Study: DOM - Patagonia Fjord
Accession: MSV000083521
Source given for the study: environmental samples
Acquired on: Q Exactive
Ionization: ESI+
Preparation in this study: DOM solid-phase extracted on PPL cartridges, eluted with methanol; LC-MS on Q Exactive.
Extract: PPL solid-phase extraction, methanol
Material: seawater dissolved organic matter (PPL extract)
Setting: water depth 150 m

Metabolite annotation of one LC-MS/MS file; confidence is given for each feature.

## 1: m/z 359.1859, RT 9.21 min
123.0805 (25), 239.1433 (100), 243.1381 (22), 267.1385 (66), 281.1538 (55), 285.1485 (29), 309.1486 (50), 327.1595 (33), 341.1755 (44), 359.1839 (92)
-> Ion formula C21H27O5+; adduct and structure open. Estimated probability 0.99.
Peak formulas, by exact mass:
359.1839: C21H27O5+ (precursor)
341.1755: C21H25O4+
327.1595: C20H23O4+
309.1486: C20H21O3+
285.1485: C18H21O3+
281.1538: C19H21O2+
267.1385: C18H19O2+
243.1381: C16H19O2+
239.1433: C17H19O+

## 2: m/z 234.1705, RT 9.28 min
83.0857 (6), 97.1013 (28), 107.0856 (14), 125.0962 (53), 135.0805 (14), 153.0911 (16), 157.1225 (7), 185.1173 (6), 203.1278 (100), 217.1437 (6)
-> Ion formula C11H24NO4+; adduct and structure open. Class: Fatty Acyls. Estimated probability 1.00.
Peak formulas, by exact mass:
217.1437: C11H21O4+
203.1278: C10H19O4+
185.1173: C10H17O3+
157.1225: C9H17O2+
153.0911: C9H13O2+
125.0962: C8H13O+
107.0856: C8H11+
97.1013: C7H13+
83.0857: C6H11+

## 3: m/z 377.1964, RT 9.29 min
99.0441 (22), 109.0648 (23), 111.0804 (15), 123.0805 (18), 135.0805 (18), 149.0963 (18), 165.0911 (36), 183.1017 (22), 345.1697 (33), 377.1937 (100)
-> Ion formula C21H29O6+; adduct and structure open. Estimated probability 1.00.
Peak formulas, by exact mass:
377.1937: C21H29O6+ (precursor)
345.1697: C20H25O5+
183.1017: C10H15O3+
111.0804: C7H11O+
109.0648: C7H9O+
99.0441: C5H7O2+

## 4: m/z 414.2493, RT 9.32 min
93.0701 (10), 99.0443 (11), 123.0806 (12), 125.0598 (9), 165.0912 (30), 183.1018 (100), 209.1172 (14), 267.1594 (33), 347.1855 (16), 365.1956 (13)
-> Ion formula C21H36NO7+; adduct and structure open. Estimated probability 0.99.
Peak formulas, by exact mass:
365.1956: C20H29O6+
347.1855: C20H27O5+
267.1594: C15H23O4+
209.1172: C12H17O3+
183.1018: C10H15O3+
99.0443: C5H7O2+
93.0701: C7H9+

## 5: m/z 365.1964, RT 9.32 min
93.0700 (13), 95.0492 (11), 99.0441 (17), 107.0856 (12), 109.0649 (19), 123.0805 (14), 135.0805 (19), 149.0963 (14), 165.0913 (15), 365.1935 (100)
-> Unassigned.
